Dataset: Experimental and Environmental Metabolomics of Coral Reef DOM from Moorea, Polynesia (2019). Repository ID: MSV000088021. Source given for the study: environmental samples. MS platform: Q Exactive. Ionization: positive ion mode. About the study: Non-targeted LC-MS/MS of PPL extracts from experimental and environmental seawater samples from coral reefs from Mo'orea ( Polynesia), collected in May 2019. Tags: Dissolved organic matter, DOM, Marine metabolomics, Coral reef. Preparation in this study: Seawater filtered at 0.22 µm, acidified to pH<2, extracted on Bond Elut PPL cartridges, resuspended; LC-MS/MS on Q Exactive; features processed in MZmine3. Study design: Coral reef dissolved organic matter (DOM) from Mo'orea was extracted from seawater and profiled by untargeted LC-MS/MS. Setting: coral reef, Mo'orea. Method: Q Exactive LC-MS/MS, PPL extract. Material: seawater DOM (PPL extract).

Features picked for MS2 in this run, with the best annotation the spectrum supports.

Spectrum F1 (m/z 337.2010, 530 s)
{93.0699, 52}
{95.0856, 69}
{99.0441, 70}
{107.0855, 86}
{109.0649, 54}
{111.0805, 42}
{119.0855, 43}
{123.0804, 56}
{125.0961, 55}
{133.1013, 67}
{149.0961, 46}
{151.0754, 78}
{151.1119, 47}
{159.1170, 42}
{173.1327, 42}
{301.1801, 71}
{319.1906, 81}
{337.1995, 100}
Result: Composition C19H29O5+; not identified further.
Assigned peaks: 337.1995: C19H29O5+ (precursor); 319.1906: C19H27O4+ (loss of H2O); 301.1801: C19H25O3+ (loss of 2 H2O); 173.1327: C13H17+ (loss of C6H12O5); 159.1170: C12H15+ (loss of C7H14O5); 151.1119: C10H15O+ (loss of C9H14O4); 151.0754: C9H11O2+ (loss of C10H18O3); 125.0961: C8H13O+; 119.0855: C9H11+; 111.0805: C7H11O+; 109.0649: C7H9O+; 107.0855: C8H11+; 99.0441: C5H7O2+; 95.0856: C7H11+; 93.0699: C7H9+

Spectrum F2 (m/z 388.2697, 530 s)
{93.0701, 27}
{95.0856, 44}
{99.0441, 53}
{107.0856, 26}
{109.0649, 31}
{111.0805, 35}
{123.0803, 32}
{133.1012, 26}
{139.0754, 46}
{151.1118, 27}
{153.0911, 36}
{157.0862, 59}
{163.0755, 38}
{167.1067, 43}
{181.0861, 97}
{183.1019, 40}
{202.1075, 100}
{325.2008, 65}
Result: Composition C20H38NO6+; not identified further.
Assigned peaks: 325.2008: C18H29O5+ (loss of C2H9NO); 202.1075: C9H16NO4+ (loss of C11H22O2); 183.1019: C10H15O3+; 181.0861: C10H13O3+; 167.1067: C10H15O2+; 163.0755: C10H11O2+; 157.0862: C8H13O3+; 151.1118: C10H15O+; 111.0805: C7H11O+; 109.0649: C7H9O+; 107.0856: C8H11+; 99.0441: C5H7O2+; 95.0856: C7H11+; 93.0701: C7H9+

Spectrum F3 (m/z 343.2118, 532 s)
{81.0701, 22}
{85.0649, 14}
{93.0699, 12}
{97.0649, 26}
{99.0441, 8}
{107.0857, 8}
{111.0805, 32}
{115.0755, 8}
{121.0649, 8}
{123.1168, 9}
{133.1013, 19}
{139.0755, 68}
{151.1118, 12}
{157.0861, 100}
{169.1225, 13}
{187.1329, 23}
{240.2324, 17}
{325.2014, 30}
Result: Composition C18H31O6+; not identified further.
Assigned peaks: 325.2014: C18H29O5+ (loss of H2O); 187.1329: C10H19O3+ (loss of C8H12O3); 169.1225: C10H17O2+ (loss of C8H14O4); 157.0861: C8H13O3+ (loss of C10H18O3); 151.1118: C10H15O+ (loss of C8H16O5); 123.1168: C9H15+; 121.0649: C8H9O+; 115.0755: C6H11O2+; 111.0805: C7H11O+; 107.0857: C8H11+; 99.0441: C5H7O2+; 97.0649: C6H9O+; 93.0699: C7H9+; 85.0649: C5H9O+; 81.0701: C6H9+

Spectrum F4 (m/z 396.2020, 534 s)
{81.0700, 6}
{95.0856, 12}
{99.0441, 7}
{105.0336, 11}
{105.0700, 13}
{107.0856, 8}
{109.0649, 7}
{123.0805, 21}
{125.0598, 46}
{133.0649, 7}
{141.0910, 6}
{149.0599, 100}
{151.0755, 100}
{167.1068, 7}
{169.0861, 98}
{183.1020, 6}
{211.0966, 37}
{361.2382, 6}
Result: Ion C20H30NO7+, likely [M+NH4]+ of C20H26O7; structure open.
Assigned peaks: 211.0966: C11H15O4+ (loss of C9H15NO3); 183.1020: C10H15O3+; 169.0861: C9H13O3+; 167.1068: C10H15O2+; 151.0755: C9H11O2+; 149.0599: C9H9O2+; 141.0910: C8H13O2+; 133.0649: C9H9O+; 109.0649: C7H9O+; 107.0856: C8H11+; 105.0700: C8H9+; 105.0336: C7H5O+; 99.0441: C5H7O2+; 95.0856: C7H11+; 81.0700: C6H9+

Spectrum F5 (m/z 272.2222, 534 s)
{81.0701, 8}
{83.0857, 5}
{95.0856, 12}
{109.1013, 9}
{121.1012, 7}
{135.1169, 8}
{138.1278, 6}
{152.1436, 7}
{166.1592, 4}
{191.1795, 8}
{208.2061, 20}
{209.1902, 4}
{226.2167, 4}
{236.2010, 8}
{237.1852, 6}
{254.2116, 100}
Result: Ion C15H30NO3+, likely [M+H]+ of C15H29NO3; structure open.
Assigned peaks: 254.2116: C15H28NO2+ (loss of H2O); 237.1852: C15H25O2+ (loss of H2O + NH3); 236.2010: C15H26NO+ (loss of 2 H2O); 226.2167: C14H28NO+ (loss of CH2O2); 209.1902: C14H25O+ (loss of CH5NO2); 208.2061: C14H26N+ (loss of CH2O2 + H2O); 191.1795: C14H23+ (loss of CH7NO3); 166.1592: C11H20N+ (loss of C4H10O3); 152.1436: C10H18N+ (loss of C5H12O3); 138.1278: C9H16N+ (loss of C6H14O3); 135.1169: C10H15+ (loss of C5H15NO3); 109.1013: C8H13+ (loss of C7H17NO3); 95.0856: C7H11+ (loss of C8H19NO3); 83.0857: C6H11+ (loss of C9H19NO3); 81.0701: C6H9+ (loss of C9H21NO3)
Structure candidates for C15H29NO3 [M+H]+, most likely first: 15-amino-15-oxopentadecanoic acid, NC(=O)CCCCCCCCCCCCCC(=O)O (in silico) 0.16; not listed 0.84

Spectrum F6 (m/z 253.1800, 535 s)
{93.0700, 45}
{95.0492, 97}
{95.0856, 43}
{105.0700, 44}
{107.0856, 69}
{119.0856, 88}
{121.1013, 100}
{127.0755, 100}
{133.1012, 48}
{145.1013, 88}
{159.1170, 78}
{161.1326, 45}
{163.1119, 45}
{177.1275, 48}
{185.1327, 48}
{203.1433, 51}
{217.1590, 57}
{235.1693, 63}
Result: Composition C15H25O3+; not identified further.
Assigned peaks: 235.1693: C15H23O2+ (loss of H2O); 217.1590: C15H21O+ (loss of 2 H2O); 203.1433: C14H19O+ (loss of CH6O2); 185.1327: C14H17+ (loss of CH8O3); 177.1275: C12H17O+ (loss of C3H8O2); 163.1119: C11H15O+ (loss of C4H10O2); 161.1326: C12H17+ (loss of C3H8O3); 159.1170: C12H15+ (loss of C3H10O3); 127.0755: C7H11O2+ (loss of C8H14O); 119.0856: C9H11+ (loss of C6H14O3); 107.0856: C8H11+ (loss of C7H14O3); 105.0700: C8H9+ (loss of C7H16O3); 95.0856: C7H11+ (loss of C8H14O3); 95.0492: C6H7O+ (loss of C9H18O2); 93.0700: C7H9+ (loss of C8H16O3)

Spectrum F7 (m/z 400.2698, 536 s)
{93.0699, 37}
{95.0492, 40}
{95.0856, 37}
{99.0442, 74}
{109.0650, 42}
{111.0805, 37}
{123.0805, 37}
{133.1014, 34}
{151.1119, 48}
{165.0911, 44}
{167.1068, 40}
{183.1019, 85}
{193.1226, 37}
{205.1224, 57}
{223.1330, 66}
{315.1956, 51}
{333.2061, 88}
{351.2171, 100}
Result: Composition C21H38NO6+; not identified further.
Assigned peaks: 351.2171: C20H31O5+ (loss of CH7NO); 333.2061: C20H29O4+ (loss of CH9NO2); 315.1956: C20H27O3+ (loss of CH11NO3); 223.1330: C13H19O3+ (loss of C8H19NO3); 205.1224: C13H17O2+ (loss of C8H21NO4); 193.1226: C12H17O2+; 183.1019: C10H15O3+; 167.1068: C10H15O2+; 151.1119: C10H15O+; 111.0805: C7H11O+; 109.0650: C7H9O+; 99.0442: C5H7O2+; 95.0856: C7H11+; 95.0492: C6H7O+; 93.0699: C7H9+

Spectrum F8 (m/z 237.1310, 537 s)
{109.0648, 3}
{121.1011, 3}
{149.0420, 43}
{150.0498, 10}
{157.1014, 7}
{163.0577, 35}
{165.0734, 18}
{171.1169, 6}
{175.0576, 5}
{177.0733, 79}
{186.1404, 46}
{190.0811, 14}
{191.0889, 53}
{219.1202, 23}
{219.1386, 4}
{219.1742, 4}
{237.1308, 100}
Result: Composition C14H21OS+; not identified further.
Assigned peaks: 237.1308: C14H21OS+ (precursor); 219.1202: C14H19S+ (loss of H2O); 191.0889: C12H15S+ (loss of C2H6O); 190.0811: C12H14S+•; 186.1404: C14H18+•; 177.0733: C11H13S+ (loss of C3H8O); 175.0576: C11H11S+ (loss of C3H10O); 171.1169: C13H15+ (loss of CH6OS); 165.0734: C10H13S+ (loss of C4H8O); 163.0577: C10H11S+ (loss of C4H10O); 157.1014: C12H13+ (loss of C2H8OS); 150.0498: C9H10S+•; 149.0420: C9H9S+ (loss of C5H12O); 109.0648: C7H9O+ (loss of C7H12S)

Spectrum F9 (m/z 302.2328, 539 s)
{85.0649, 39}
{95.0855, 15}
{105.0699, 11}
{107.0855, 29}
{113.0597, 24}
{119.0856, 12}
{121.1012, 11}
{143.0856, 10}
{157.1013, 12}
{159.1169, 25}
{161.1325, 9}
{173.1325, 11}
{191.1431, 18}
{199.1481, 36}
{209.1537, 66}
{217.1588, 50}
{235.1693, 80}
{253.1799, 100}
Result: Composition C16H32NO4+; not identified further.
Assigned peaks: 253.1799: C15H25O3+ (loss of CH7NO); 235.1693: C15H23O2+ (loss of CH9NO2); 217.1588: C15H21O+ (loss of CH11NO3); 209.1537: C13H21O2+ (loss of C3H11NO2); 199.1481: C15H19+ (loss of CH13NO4); 191.1431: C13H19O+ (loss of C3H13NO3); 173.1325: C13H17+ (loss of C3H15NO4); 161.1325: C12H17+ (loss of C4H15NO4); 159.1169: C12H15+ (loss of C4H17NO4); 157.1013: C12H13+ (loss of C4H19NO4); 143.0856: C11H11+ (loss of C5H21NO4); 119.0856: C9H11+ (loss of C7H21NO4); 113.0597: C6H9O2+ (loss of C10H23NO2); 107.0855: C8H11+ (loss of C8H21NO4); 105.0699: C8H9+ (loss of C8H23NO4); 95.0855: C7H11+; 85.0649: C5H9O+

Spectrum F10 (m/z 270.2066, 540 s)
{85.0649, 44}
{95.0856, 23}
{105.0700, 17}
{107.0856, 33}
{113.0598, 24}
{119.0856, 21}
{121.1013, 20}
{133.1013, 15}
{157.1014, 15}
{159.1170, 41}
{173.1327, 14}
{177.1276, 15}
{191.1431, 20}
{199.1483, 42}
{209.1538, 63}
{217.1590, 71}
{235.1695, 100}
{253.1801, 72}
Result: Ion C15H28NO3+, likely [M+NH4]+ of C15H24O3; structure open.
Assigned peaks: 253.1801: C15H25O3+ (loss of NH3); 235.1695: C15H23O2+ (loss of H2O + NH3); 217.1590: C15H21O+ (loss of 2 H2O + NH3); 209.1538: C13H21O2+ (loss of C2H7NO); 199.1483: C15H19+ (loss of H9NO3); 191.1431: C13H19O+ (loss of C2H9NO2); 177.1276: C12H17O+ (loss of C3H11NO2); 173.1327: C13H17+ (loss of C2H11NO3); 159.1170: C12H15+ (loss of C3H13NO3); 157.1014: C12H13+ (loss of C3H15NO3); 119.0856: C9H11+ (loss of C6H17NO3); 113.0598: C6H9O2+ (loss of C9H19NO); 107.0856: C8H11+ (loss of C7H17NO3); 105.0700: C8H9+ (loss of C7H19NO3); 95.0856: C7H11+ (loss of C8H17NO3); 85.0649: C5H9O+ (loss of C10H19NO2)

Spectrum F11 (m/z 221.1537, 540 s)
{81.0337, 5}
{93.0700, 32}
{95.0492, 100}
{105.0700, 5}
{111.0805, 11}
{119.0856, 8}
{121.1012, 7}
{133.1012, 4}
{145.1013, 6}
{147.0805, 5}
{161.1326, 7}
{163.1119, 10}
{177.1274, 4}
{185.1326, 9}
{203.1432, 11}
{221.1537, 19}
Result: Composition C14H21O2+; not identified further.
Assigned peaks: 221.1537: C14H21O2+ (precursor); 203.1432: C14H19O+ (loss of H2O); 185.1326: C14H17+ (loss of 2 H2O); 177.1274: C12H17O+ (loss of C2H4O); 163.1119: C11H15O+ (loss of C3H6O); 161.1326: C12H17+ (loss of C2H4O2); 147.0805: C10H11O+ (loss of C4H10O); 145.1013: C11H13+ (loss of C3H8O2); 119.0856: C9H11+ (loss of C5H10O2); 111.0805: C7H11O+ (loss of C7H10O); 105.0700: C8H9+ (loss of C6H12O2); 95.0492: C6H7O+ (loss of C8H14O); 93.0700: C7H9+ (loss of C7H12O2); 81.0337: C5H5O+ (loss of C9H16O)

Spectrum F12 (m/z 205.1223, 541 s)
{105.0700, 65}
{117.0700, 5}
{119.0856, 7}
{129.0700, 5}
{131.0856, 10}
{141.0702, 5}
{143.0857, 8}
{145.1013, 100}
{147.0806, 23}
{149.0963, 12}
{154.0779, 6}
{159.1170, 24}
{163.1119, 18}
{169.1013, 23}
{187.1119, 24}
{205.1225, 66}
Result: Composition C13H17O2+; not identified further.
Assigned peaks: 205.1225: C13H17O2+ (precursor); 187.1119: C13H15O+ (loss of H2O); 169.1013: C13H13+ (loss of 2 H2O); 163.1119: C11H15O+ (loss of C2H2O); 159.1170: C12H15+ (loss of CH2O2); 147.0806: C10H11O+ (loss of C3H6O); 145.1013: C11H13+ (loss of C2H4O2); 143.0857: C11H11+ (loss of C2H6O2); 141.0702: C11H9+ (loss of C2H8O2); 131.0856: C10H11+ (loss of C3H6O2); 129.0700: C10H9+ (loss of C3H8O2); 119.0856: C9H11+ (loss of C4H6O2); 117.0700: C9H9+ (loss of C4H8O2); 105.0700: C8H9+ (loss of C5H8O2)
